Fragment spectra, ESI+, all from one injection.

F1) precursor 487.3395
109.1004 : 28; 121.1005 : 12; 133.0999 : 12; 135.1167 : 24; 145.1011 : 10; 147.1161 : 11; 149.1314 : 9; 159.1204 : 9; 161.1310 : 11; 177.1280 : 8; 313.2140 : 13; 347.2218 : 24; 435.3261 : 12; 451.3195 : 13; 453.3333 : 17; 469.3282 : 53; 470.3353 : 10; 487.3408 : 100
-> Ion formula C30H47O5+; adduct and structure open. Elutes at 221 s.
Annotated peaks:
487.3408 C30H47O5+ (precursor)
469.3282 C30H45O4+ (loss of H2O)
451.3195 C30H43O3+ (loss of 2 H2O)
347.2218 C21H31O4+ (loss of C9H16O)
313.2140 C21H29O2+ (loss of C9H18O3)
177.1280 C12H17O+
145.1011 C11H13+
109.1004 C8H13+

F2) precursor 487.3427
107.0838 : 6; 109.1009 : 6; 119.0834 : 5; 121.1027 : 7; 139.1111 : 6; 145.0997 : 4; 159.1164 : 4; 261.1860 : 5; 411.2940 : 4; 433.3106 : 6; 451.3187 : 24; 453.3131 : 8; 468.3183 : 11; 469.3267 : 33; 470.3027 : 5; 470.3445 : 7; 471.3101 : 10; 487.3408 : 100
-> Ion formula C30H47O5+; adduct and structure open. Elutes at 174 s.
Annotated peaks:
487.3408 C30H47O5+ (precursor)
471.3101 C29H43O5+ (loss of CH4)
469.3267 C30H45O4+ (loss of H2O)
451.3187 C30H43O3+ (loss of 2 H2O)
433.3106 C30H41O2+ (loss of 3 H2O)
261.1860 C17H25O2+
145.0997 C11H13+
139.1111 C9H15O+
119.0834 C9H11+
109.1009 C8H13+
107.0838 C8H11+

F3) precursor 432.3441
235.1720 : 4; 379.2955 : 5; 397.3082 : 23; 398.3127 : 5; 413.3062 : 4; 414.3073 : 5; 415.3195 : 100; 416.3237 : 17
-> Likely formula C27H42O3 ([M+NH4]+, ion C27H46NO3+). Likely class: Steroids and steroid derivatives. Elutes at 414 s.
Annotated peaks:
415.3195 C27H43O3+ (loss of NH3)
397.3082 C27H41O2+ (loss of H2O + NH3)
379.2955 C27H39O+ (loss of 2 H2O + NH3)

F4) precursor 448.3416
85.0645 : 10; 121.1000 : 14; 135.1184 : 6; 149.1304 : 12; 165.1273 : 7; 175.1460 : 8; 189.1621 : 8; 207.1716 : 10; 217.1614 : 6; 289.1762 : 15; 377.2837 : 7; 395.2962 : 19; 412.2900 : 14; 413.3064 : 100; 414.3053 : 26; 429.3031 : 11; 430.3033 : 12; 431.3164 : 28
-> Likely formula C27H42O4 ([M+NH4]+, ion C27H46NO4+). Elutes at 376 s.
Annotated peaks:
431.3164 C27H43O4+ (loss of NH3)
413.3064 C27H41O3+ (loss of H2O + NH3)
395.2962 C27H39O2+ (loss of 2 H2O + NH3)
377.2837 C27H37O+ (loss of H9NO3)
289.1762 C18H25O3+ (loss of C9H21NO)
207.1716 C14H23O+
189.1621 C14H21+
165.1273 C11H17O+
85.0645 C5H9O+

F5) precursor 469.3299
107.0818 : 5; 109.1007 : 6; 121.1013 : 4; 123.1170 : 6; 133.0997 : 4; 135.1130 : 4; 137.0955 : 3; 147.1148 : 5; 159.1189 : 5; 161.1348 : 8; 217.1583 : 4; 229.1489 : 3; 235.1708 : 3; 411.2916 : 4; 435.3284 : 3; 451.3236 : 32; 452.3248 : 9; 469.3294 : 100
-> Ion formula C30H45O4+; adduct and structure open. Elutes at 356 s.
Annotated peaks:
469.3294 C30H45O4+ (precursor)
451.3236 C30H43O3+ (loss of H2O)
411.2916 C27H39O3+ (loss of C3H6O)
235.1708 C15H23O2+
217.1583 C15H21O+
137.0955 C9H13O+
109.1007 C8H13+

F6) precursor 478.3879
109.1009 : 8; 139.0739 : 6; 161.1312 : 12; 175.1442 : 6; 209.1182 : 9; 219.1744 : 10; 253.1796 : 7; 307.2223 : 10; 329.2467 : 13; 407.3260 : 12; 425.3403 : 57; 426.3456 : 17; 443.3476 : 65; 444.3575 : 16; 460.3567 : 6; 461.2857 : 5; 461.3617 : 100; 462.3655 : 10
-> Likely formula C29H48O4 ([M+NH4]+, ion C29H52NO4+). Elutes at 313 s.
Annotated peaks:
461.3617 C29H49O4+ (loss of NH3)
443.3476 C29H47O3+ (loss of H2O + NH3)
425.3403 C29H45O2+ (loss of 2 H2O + NH3)
407.3260 C29H43O+ (loss of H9NO3)
253.1796 C15H25O3+
219.1744 C15H23O+
209.1182 C12H17O3+
139.0739 C8H11O2+
109.1009 C8H13+

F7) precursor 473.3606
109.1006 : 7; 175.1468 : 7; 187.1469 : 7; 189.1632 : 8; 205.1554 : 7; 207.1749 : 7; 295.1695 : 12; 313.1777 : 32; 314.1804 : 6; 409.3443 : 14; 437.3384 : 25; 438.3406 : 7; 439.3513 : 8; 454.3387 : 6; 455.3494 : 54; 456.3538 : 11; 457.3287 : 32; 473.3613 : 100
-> Ion formula C30H49O4+; adduct and structure open. Elutes at 409 s.
Annotated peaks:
473.3613 C30H49O4+ (precursor)
457.3287 C29H45O4+ (loss of CH4)
455.3494 C30H47O3+ (loss of H2O)
437.3384 C30H45O2+ (loss of 2 H2O)
409.3443 C29H45O+ (loss of CH2O2 + H2O)
207.1749 C14H23O+
189.1632 C14H21+
187.1469 C14H19+
109.1006 C8H13+

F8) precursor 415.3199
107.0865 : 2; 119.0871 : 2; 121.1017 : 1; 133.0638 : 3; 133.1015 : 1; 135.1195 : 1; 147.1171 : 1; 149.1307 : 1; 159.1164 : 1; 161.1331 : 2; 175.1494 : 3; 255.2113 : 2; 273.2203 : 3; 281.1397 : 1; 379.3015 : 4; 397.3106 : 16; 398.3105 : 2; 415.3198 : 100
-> Likely formula C27H42O3 ([M+H]+, ion C27H43O3+). Elutes at 325 s.
Annotated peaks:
415.3198 C27H43O3+ (precursor)
397.3106 C27H41O2+ (loss of H2O)
379.3015 C27H39O+ (loss of 2 H2O)
273.2203 C19H29O+ (loss of C8H14O2)
255.2113 C19H27+ (loss of C8H16O3)
133.0638 C9H9O+
119.0871 C9H11+
107.0865 C8H11+

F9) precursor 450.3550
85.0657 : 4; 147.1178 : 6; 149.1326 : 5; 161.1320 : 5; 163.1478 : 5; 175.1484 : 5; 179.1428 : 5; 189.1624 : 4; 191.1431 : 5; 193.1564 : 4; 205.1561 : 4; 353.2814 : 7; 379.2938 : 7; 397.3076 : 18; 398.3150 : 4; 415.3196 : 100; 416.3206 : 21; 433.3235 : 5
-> Likely formula C27H44O4 ([M+NH4]+, ion C27H48NO4+). Elutes at 401 s.
Annotated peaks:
415.3196 C27H43O3+ (loss of H2O + NH3)
397.3076 C27H41O2+ (loss of 2 H2O + NH3)
353.2814 C25H37O+ (loss of C2H11NO3)
205.1561 C14H21O+
191.1431 C13H19O+
179.1428 C12H19O+
85.0657 C5H9O+

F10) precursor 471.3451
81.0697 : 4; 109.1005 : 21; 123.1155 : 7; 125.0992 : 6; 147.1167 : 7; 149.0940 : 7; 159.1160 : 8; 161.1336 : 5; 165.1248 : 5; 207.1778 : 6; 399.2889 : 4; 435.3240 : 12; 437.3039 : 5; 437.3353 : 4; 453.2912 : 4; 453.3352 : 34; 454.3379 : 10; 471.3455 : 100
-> Ion formula C30H47O4+; adduct and structure open. Elutes at 199 s.
Annotated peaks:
471.3455 C30H47O4+ (precursor)
453.3352 C30H45O3+ (loss of H2O)
437.3039 C29H41O3+ (loss of CH6O)
435.3240 C30H43O2+ (loss of 2 H2O)
399.2889 C26H39O3+ (loss of C4H8O)
149.0940 C10H13O+
109.1005 C8H13+
81.0697 C6H9+

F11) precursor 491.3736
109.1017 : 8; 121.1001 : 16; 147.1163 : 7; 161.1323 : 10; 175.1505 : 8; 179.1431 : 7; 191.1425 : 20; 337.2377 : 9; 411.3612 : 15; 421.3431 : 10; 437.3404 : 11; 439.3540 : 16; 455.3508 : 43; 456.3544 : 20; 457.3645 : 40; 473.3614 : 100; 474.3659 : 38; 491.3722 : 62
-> Tentative composition C30H51O5+. Elutes at 319 s.
Annotated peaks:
491.3722 C30H51O5+ (precursor)
473.3614 C30H49O4+ (loss of H2O)
455.3508 C30H47O3+ (loss of 2 H2O)
437.3404 C30H45O2+ (loss of 3 H2O)
411.3612 C29H47O+ (loss of CH4O4)
337.2377 C20H33O4+ (loss of C10H18O)
191.1425 C13H19O+
179.1431 C12H19O+
109.1017 C8H13+

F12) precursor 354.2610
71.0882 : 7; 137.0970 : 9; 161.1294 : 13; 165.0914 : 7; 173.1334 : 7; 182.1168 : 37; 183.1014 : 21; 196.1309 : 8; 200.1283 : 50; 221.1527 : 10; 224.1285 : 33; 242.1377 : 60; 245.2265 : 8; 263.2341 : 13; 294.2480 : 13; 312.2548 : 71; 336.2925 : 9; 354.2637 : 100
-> Ion formula C20H36NO4+; adduct and structure open. Elutes at 367 s.
Annotated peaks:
354.2637 C20H36NO4+ (precursor)
312.2548 C18H34NO3+ (loss of C2H2O)
263.2341 C18H31O+ (loss of C2H5NO3)
245.2265 C18H29+ (loss of C2H7NO4)
242.1377 C12H20NO4+ (loss of C8H16)
224.1285 C12H18NO3+ (loss of C8H18O)
221.1527 C14H21O2+ (loss of C6H15NO2)
200.1283 C10H18NO3+ (loss of C10H18O)
196.1309 C11H18NO2+ (loss of C9H18O2)
183.1014 C10H15O3+ (loss of C10H21NO)
182.1168 C10H16NO2+ (loss of C10H20O2)
173.1334 C13H17+ (loss of C7H19NO4)
165.0914 C10H13O2+ (loss of C10H23NO2)
137.0970 C9H13O+

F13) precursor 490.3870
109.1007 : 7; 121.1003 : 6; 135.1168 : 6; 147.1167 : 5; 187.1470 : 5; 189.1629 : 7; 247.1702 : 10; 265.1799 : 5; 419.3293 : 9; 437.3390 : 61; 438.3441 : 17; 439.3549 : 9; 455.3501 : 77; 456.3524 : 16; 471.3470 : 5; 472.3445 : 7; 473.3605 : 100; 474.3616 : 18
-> Likely formula C30H48O4 ([M+NH4]+, ion C30H52NO4+). Elutes at 394 s.
Annotated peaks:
473.3605 C30H49O4+ (loss of NH3)
455.3501 C30H47O3+ (loss of H2O + NH3)
437.3390 C30H45O2+ (loss of 2 H2O + NH3)
419.3293 C30H43O+ (loss of H9NO3)
265.1799 C16H25O3+
247.1702 C16H23O2+
189.1629 C14H21+
187.1470 C14H19+
109.1007 C8H13+

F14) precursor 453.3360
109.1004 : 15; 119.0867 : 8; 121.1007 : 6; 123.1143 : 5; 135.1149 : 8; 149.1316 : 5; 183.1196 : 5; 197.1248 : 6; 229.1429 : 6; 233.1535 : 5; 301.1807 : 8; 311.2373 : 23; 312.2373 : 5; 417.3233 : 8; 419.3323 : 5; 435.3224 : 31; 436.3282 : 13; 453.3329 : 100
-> Ion formula C30H45O3+; adduct and structure open. Elutes at 364 s.
Annotated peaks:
453.3329 C30H45O3+ (precursor)
435.3224 C30H43O2+ (loss of H2O)
311.2373 C22H31O+ (loss of C8H14O2)
301.1807 C19H25O3+ (loss of C11H20)
233.1535 C15H21O2+
119.0867 C9H11+
109.1004 C8H13+

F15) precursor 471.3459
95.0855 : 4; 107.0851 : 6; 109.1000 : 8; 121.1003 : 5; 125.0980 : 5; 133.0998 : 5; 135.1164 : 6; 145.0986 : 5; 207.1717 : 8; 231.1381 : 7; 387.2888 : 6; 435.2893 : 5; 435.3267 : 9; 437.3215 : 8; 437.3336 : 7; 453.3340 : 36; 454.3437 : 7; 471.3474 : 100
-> Ion formula C30H47O4+; adduct and structure open. Elutes at 231 s.
Annotated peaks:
471.3474 C30H47O4+ (precursor)
453.3340 C30H45O3+ (loss of H2O)
435.3267 C30H43O2+ (loss of 2 H2O)
387.2888 C25H39O3+ (loss of C5H8O)
231.1381 C15H19O2+
207.1717 C14H23O+
109.1000 C8H13+
107.0851 C8H11+
95.0855 C7H11+

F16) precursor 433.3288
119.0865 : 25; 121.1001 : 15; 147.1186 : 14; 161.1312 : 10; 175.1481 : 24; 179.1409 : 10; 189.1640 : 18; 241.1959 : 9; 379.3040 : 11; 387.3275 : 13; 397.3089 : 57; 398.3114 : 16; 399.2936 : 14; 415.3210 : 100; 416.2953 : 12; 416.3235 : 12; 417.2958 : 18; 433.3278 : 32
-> Ion formula C27H45O4+; adduct and structure open. Elutes at 254 s.
Annotated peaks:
433.3278 C27H45O4+ (precursor)
417.2958 C26H41O4+ (loss of CH4)
415.3210 C27H43O3+ (loss of H2O)
397.3089 C27H41O2+ (loss of 2 H2O)
387.3275 C26H43O2+ (loss of CH2O2)
241.1959 C18H25+ (loss of C9H20O4)
189.1640 C14H21+
179.1409 C12H19O+
119.0865 C9H11+

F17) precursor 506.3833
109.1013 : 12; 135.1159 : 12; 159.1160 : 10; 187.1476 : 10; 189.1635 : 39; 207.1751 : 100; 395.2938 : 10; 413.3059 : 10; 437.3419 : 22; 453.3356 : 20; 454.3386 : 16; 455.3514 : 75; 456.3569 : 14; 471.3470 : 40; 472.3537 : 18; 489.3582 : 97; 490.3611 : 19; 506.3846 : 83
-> Likely formula C30H48O5 ([M+NH4]+, ion C30H52NO5+). Elutes at 387 s.
Annotated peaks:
506.3846 C30H52NO5+ (precursor)
489.3582 C30H49O5+ (loss of NH3)
471.3470 C30H47O4+ (loss of H2O + NH3)
453.3356 C30H45O3+ (loss of 2 H2O + NH3)
413.3059 C27H41O3+ (loss of C3H11NO2)
395.2938 C27H39O2+ (loss of C3H13NO3)
207.1751 C14H23O+
189.1635 C14H21+
187.1476 C14H19+
109.1013 C8H13+

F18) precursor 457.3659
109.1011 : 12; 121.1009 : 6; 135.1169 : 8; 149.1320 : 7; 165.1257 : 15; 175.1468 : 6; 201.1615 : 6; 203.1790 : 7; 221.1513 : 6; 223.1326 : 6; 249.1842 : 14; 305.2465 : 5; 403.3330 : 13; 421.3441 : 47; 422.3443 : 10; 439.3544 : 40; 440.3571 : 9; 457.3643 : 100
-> Ion formula C30H49O3+; adduct and structure open. Elutes at 341 s.
Annotated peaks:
457.3643 C30H49O3+ (precursor)
439.3544 C30H47O2+ (loss of H2O)
421.3441 C30H45O+ (loss of 2 H2O)
403.3330 C30H43+ (loss of 3 H2O)
305.2465 C20H33O2+ (loss of C10H16O)
249.1842 C16H25O2+
223.1326 C13H19O3+
221.1513 C14H21O2+
203.1790 C15H23+
201.1615 C15H21+
165.1257 C11H17O+
109.1011 C8H13+

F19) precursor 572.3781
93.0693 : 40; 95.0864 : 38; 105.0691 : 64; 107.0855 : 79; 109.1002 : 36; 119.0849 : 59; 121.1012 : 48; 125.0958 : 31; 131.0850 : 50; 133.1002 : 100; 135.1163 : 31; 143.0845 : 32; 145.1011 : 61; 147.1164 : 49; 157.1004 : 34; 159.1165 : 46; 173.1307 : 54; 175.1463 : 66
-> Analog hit: a known compound | C=C1C(OC2OC(CO)C(O)C(O)C2O)CC2C(C)(C)C(O)CCC2(C)C1CCC(C)=CCO | [M+NH4]+ | delta +70.0419 | +C4H6O. Ion C30H54NO9+, neutral C30H50O9. The formula is firmer than the structure. Elutes at 197 s.
Annotated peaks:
173.1307 C13H17+
157.1004 C12H13+
145.1011 C11H13+
143.0845 C11H11+
131.0850 C10H11+
125.0958 C8H13O+
119.0849 C9H11+
109.1002 C8H13+
107.0855 C8H11+
105.0691 C8H9+
95.0864 C7H11+
93.0693 C7H9+

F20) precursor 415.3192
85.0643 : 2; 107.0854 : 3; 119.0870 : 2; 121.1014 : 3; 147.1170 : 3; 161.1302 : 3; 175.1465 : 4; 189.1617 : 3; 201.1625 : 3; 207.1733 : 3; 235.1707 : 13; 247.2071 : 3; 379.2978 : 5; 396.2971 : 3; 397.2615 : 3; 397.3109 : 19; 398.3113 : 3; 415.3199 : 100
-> Tentative composition C27H43O3+. Elutes at 382 s.
Annotated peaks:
415.3199 C27H43O3+ (precursor)
397.3109 C27H41O2+ (loss of H2O)
379.2978 C27H39O+ (loss of 2 H2O)
247.2071 C17H27O+ (loss of C10H16O2)
235.1707 C15H23O2+ (loss of C12H20O)
207.1733 C14H23O+
201.1625 C15H21+
189.1617 C14H21+
119.0870 C9H11+
107.0854 C8H11+
85.0643 C5H9O+

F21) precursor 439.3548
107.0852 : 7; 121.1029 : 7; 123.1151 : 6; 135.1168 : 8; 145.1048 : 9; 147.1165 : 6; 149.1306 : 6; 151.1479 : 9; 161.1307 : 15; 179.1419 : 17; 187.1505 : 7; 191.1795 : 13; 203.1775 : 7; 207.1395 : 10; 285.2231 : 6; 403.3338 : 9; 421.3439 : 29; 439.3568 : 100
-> Ion formula C30H47O2+; adduct and structure open. Elutes at 335 s.
Annotated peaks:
439.3568 C30H47O2+ (precursor)
421.3439 C30H45O+ (loss of H2O)
403.3338 C30H43+ (loss of 2 H2O)
285.2231 C20H29O+ (loss of C10H18O)
207.1395 C13H19O2+
203.1775 C15H23+
191.1795 C14H23+
179.1419 C12H19O+
151.1479 C11H19+
107.0852 C8H11+

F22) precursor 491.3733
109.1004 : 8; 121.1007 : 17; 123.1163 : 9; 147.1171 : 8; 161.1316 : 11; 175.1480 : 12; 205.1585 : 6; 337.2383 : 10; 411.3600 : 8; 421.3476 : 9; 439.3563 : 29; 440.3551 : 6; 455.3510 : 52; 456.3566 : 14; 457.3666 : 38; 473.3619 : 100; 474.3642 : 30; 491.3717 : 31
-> Tentative composition C30H51O5+. Elutes at 366 s.
Annotated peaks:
491.3717 C30H51O5+ (precursor)
473.3619 C30H49O4+ (loss of H2O)
455.3510 C30H47O3+ (loss of 2 H2O)
411.3600 C29H47O+ (loss of CH4O4)
337.2383 C20H33O4+ (loss of C10H18O)
205.1585 C14H21O+
109.1004 C8H13+

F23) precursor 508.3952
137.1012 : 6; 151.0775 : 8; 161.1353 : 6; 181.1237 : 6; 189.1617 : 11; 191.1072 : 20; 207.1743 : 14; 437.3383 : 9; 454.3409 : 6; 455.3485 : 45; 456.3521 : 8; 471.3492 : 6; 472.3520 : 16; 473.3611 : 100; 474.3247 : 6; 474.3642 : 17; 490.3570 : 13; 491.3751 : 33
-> Likely formula C30H50O5 ([M+NH4]+, ion C30H54NO5+). Elutes at 201 s.
Annotated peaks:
491.3751 C30H51O5+ (loss of NH3)
473.3611 C30H49O4+ (loss of H2O + NH3)
455.3485 C30H47O3+ (loss of 2 H2O + NH3)
437.3383 C30H45O2+ (loss of H9NO3)
207.1743 C14H23O+
191.1072 C12H15O2+
189.1617 C14H21+
181.1237 C11H17O2+

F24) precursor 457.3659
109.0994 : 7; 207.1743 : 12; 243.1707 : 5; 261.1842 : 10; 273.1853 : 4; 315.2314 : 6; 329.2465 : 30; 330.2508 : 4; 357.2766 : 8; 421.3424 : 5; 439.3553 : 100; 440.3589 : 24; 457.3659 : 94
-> Ion formula C30H49O3+; adduct and structure open. Elutes at 406 s.
Annotated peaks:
457.3659 C30H49O3+ (precursor)
439.3553 C30H47O2+ (loss of H2O)
421.3424 C30H45O+ (loss of 2 H2O)
357.2766 C24H37O2+ (loss of C6H12O)
329.2465 C22H33O2+ (loss of C8H16O)
315.2314 C21H31O2+ (loss of C9H18O)
273.1853 C18H25O2+ (loss of C12H24O)
261.1842 C17H25O2+ (loss of C13H24O)
207.1743 C14H23O+
109.0994 C8H13+

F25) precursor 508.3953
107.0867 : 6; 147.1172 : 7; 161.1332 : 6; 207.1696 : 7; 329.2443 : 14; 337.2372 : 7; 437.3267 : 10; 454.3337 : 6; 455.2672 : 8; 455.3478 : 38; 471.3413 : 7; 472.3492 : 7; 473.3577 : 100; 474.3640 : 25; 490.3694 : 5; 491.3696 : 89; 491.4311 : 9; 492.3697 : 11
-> Likely formula C30H50O5 ([M+NH4]+, ion C30H54NO5+). Elutes at 163 s.
Annotated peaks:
492.3697 C29H50NO5+ (loss of CH4)
491.3696 C30H51O5+ (loss of NH3)
473.3577 C30H49O4+ (loss of H2O + NH3)
455.3478 C30H47O3+ (loss of 2 H2O + NH3)
437.3267 C26H45O5+ (loss of C4H9N)
337.2372 C20H33O4+ (loss of C10H21NO)
107.0867 C8H11+

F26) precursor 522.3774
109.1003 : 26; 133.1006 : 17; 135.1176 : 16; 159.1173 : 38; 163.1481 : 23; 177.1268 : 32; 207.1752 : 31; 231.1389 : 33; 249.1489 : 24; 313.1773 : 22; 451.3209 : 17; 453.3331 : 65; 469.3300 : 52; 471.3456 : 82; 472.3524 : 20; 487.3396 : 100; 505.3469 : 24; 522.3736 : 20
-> Likely formula C30H48O6 ([M+NH4]+, ion C30H52NO6+). Elutes at 245 s.
Annotated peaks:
522.3736 C30H52NO6+ (precursor)
505.3469 C30H49O6+ (loss of NH3)
487.3396 C30H47O5+ (loss of H2O + NH3)
469.3300 C30H45O4+ (loss of 2 H2O + NH3)
451.3209 C30H43O3+ (loss of H9NO3)
249.1489 C15H21O3+
231.1389 C15H19O2+
207.1752 C14H23O+
177.1268 C12H17O+
109.1003 C8H13+

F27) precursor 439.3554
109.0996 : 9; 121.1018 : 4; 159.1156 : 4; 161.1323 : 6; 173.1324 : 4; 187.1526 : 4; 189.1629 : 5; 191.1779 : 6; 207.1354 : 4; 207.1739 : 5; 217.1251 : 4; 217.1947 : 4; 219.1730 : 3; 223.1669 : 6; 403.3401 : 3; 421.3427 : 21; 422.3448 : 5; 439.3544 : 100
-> Ion formula C30H47O2+; adduct and structure open. Elutes at 362 s.
Annotated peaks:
439.3544 C30H47O2+ (precursor)
421.3427 C30H45O+ (loss of H2O)
223.1669 C14H23O2+
219.1730 C15H23O+
217.1947 C16H25+
207.1739 C14H23O+
207.1354 C13H19O2+
191.1779 C14H23+
189.1629 C14H21+
173.1324 C13H17+
109.0996 C8H13+

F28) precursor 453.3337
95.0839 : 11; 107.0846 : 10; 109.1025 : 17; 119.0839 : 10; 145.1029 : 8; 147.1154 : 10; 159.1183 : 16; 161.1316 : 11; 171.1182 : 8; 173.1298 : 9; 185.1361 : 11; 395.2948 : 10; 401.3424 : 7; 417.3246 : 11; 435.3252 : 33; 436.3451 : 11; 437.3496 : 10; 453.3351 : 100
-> Ion formula C30H45O3+; adduct and structure open. Elutes at 420 s.
Annotated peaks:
453.3351 C30H45O3+ (precursor)
435.3252 C30H43O2+ (loss of H2O)
395.2948 C27H39O2+ (loss of C3H6O)
171.1182 C13H15+
119.0839 C9H11+
109.1025 C8H13+
107.0846 C8H11+
95.0839 C7H11+

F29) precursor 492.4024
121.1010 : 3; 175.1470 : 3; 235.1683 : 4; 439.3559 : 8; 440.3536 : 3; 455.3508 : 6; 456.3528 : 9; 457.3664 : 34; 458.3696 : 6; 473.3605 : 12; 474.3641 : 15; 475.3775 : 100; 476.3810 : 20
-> Likely formula C30H50O4 ([M+NH4]+, ion C30H54NO4+). Elutes at 380 s.
Annotated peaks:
475.3775 C30H51O4+ (loss of NH3)
457.3664 C30H49O3+ (loss of H2O + NH3)
439.3559 C30H47O2+ (loss of 2 H2O + NH3)
235.1683 C15H23O2+

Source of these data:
Source given for the study: eudicotyledons
Mass spectrometer: Maxis II q-TOF
Preparation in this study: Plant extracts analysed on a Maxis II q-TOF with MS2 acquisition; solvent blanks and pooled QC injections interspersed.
Study: Various plant parts
Keywords: Euphorbia, LC-MS
